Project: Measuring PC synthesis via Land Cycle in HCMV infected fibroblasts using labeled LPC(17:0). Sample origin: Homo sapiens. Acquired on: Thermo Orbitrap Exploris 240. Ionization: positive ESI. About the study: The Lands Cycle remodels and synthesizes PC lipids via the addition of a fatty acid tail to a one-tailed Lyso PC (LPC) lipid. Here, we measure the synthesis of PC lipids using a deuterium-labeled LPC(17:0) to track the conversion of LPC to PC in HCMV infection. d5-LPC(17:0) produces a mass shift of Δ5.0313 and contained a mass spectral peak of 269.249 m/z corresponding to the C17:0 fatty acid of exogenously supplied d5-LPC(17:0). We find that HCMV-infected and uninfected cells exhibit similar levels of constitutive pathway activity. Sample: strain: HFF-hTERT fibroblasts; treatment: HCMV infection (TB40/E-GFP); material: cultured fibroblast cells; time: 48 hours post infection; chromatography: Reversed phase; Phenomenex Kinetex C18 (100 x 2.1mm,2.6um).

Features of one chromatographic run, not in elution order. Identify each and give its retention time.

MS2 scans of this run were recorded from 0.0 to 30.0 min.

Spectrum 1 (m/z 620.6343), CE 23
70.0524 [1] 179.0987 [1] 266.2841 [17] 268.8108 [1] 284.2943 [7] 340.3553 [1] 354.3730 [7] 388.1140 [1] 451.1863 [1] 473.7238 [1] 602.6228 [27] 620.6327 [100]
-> The ion is C41H82NO2+. Class: Sphingolipids. Confidence 1.00. Retention time: 9.2 min.

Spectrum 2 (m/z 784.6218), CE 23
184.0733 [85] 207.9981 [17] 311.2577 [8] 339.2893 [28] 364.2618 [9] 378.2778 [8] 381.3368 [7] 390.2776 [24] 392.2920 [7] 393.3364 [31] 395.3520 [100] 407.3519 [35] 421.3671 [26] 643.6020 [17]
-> The ion is C45H87NO7P+. Confidence 1.00. Retention time: 8.7 min.

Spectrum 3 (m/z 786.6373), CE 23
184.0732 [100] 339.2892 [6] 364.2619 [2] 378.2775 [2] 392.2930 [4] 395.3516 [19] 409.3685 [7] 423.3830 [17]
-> The ion is C45H89NO7P+. Class: Glycerophospholipids. Confidence 0.99. Retention time: 9.1 min.

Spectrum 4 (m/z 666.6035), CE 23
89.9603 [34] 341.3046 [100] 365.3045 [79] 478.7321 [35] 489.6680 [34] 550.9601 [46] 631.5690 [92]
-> DG 18:0_20:2, C41H76O5, [M+NH4]+; diacylglycerol by its class-specific fragments. Retention time: 9.2 min.

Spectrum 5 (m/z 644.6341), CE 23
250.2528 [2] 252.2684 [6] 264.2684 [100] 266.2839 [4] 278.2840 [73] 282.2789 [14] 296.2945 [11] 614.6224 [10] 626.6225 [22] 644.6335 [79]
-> The ion is C43H82NO2+. Confidence 0.99. Retention time: 9.1 min.

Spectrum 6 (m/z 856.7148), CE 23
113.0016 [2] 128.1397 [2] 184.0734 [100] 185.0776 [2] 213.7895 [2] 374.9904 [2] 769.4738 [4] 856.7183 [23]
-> [M+H]+ of PC O-42:2, C50H98NO7P (rule-based lipid annotation). Retention time: 9.6 min.

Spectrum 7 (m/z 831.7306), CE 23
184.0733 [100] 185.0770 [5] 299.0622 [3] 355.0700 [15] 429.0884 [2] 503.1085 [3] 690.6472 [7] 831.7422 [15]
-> Level 3: SM 43:0;O2 | C48H99N2O6P | [M+H]+. Retention time: 9.2 min.

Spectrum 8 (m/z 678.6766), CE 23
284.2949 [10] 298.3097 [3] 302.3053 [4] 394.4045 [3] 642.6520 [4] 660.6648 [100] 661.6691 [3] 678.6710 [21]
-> Ion C44H88NO3+, likely [M+H]+ of C44H87NO3; structure open. Class: Sphingolipids. Confidence 1.00. Retention time: 9.5 min.

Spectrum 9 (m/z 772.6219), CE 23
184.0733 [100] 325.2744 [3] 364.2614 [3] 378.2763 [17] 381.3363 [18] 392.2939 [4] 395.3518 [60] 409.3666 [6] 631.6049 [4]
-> Lipid: PC O-36:2 (C44H86NO7P, [M+H]+). Retention time: 8.9 min.

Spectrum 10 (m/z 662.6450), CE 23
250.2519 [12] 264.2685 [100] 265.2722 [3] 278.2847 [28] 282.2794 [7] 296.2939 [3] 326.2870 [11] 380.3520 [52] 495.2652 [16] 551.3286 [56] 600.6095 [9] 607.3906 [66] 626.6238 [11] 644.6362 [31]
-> [M+H]+ of Cer 18:1;O2/25:1, C43H83NO3 (rule-based lipid annotation). Double-bond positions are not determined. Retention time: 9.1 min.

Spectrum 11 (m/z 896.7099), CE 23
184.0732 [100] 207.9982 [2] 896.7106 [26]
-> [M+H]+ of PC 44:3, C52H98NO8P (rule-based lipid annotation). Retention time: 9.2 min.

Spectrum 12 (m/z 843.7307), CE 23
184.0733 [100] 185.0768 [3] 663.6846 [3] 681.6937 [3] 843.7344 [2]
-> Level 3: SM 44:1;O2 | C49H99N2O6P | [M+H]+. Sum composition; the individual chains are not resolved. Retention time: 9.3 min.

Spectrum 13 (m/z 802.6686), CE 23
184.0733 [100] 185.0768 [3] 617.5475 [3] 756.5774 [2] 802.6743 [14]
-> ether phosphatidylcholine; PC O-38:1; C46H92NO7P; [M+H]+. Retention time: 9.1 min.

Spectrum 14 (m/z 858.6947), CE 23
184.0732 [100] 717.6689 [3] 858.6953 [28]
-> Fragments are those of a phosphatidylcholine. Mass fits PC 41:1, C49H96NO8P, as [M+H]+. Retention time: 9.3 min.

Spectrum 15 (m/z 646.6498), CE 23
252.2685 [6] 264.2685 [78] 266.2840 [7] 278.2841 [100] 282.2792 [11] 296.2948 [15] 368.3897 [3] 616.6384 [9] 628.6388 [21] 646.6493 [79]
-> The ion is C43H84NO2+. Class: Sphingolipids. Confidence 0.99. Retention time: 9.5 min.

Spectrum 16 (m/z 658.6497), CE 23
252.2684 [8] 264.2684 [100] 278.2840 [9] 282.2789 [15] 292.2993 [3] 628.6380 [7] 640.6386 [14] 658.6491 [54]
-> The ion is C44H84NO2+. Class: Sphingolipids. Confidence 1.00. Retention time: 9.4 min.

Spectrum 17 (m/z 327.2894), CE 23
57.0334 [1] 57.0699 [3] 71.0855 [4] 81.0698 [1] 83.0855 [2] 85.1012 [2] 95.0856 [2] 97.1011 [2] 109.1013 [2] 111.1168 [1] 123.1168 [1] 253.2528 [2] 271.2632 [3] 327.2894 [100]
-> The ion is C20H39O3+. May be an in-source fragment. Confidence 1.00. Retention time: 8.9 min.

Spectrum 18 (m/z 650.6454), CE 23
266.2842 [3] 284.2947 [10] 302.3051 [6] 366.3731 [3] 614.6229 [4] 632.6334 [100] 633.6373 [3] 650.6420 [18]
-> The ion is C42H84NO3+. Class: Sphingolipids. Confidence 1.00. Retention time: 9.1 min.

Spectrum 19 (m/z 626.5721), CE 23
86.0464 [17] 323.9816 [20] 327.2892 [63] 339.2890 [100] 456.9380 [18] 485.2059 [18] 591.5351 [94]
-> Head-group and chain ions give diacylglycerol: DG 17:0_18:1, C38H72O5, [M+NH4]+. Chain lengths come from the fragments; sn-positions and double-bond positions are open. Retention time: 8.8 min.

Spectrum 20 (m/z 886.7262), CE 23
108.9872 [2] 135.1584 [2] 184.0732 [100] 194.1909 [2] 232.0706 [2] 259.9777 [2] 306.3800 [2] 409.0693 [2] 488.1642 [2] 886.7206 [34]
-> PC 43:1, C51H100NO8P, [M+H]+; phosphatidylcholine by its class-specific fragments. Retention time: 9.8 min.

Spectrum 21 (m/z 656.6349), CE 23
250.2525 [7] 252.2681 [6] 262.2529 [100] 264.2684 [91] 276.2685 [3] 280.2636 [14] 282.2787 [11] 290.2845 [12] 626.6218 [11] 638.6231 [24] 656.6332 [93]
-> The ion is C44H82NO2+. Confidence 0.98. Retention time: 9.1 min.

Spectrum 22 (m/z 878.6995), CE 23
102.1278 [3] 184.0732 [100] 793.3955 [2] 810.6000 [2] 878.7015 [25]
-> [M+H]+ of PC O-44:5, C52H96NO7P (rule-based lipid annotation). Retention time: 9.2 min.

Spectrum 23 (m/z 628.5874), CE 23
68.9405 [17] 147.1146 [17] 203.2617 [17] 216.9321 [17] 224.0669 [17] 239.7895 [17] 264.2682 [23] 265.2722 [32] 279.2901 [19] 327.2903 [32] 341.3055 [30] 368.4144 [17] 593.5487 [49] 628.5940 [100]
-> The ion is best explained as C38H78NO5+. Retention time: 9.2 min.

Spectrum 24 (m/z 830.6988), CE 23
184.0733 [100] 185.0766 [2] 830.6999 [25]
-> Level 3: PC O-40:1 | C48H96NO7P | [M+H]+. Retention time: 9.5 min.

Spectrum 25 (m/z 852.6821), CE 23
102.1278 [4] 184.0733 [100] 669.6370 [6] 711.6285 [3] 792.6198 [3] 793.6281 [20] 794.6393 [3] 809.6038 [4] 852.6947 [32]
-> [M+H]+ of PC O-42:4, C50H94NO7P (rule-based lipid annotation). Retention time: 9.2 min.

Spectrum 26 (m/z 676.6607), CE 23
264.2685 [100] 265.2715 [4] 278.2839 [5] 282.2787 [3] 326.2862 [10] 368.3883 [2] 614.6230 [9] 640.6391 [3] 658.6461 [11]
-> ceramide; Cer 18:1;O2/26:1; C44H85NO3; [M+H]+. Retention time: 9.4 min.

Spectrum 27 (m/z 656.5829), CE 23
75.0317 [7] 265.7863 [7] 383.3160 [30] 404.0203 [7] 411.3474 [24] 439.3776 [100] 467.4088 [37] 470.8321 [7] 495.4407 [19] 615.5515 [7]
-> Lipid: TG 36:0 (C39H74O6, [M+NH4]+). Retention time: 9.4 min.

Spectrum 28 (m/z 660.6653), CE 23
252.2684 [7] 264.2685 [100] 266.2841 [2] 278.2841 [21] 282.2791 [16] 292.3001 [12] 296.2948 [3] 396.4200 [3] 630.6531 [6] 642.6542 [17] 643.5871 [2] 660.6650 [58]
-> The ion is C44H86NO2+. Class: Sphingolipids. Confidence 1.00. Retention time: 9.8 min.

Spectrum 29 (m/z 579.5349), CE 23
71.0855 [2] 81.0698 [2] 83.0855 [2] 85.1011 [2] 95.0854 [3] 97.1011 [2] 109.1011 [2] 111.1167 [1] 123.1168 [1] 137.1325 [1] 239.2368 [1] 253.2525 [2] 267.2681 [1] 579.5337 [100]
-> The ion is C37H71O4+. Confidence 0.99. Retention time: 8.9 min.

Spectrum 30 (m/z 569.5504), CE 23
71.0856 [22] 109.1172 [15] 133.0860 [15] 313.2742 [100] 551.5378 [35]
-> The ion is C36H73O4+. Class: Glycerolipids. Confidence 0.98. Retention time: 9.1 min.

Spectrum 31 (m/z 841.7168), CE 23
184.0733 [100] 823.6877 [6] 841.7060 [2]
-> Fragments are those of a sphingomyelin. Mass fits SM 44:2;O2, C49H97N2O6P, as [M+H]+. Only the total of carbons and double bonds is known. Retention time: 8.8 min.
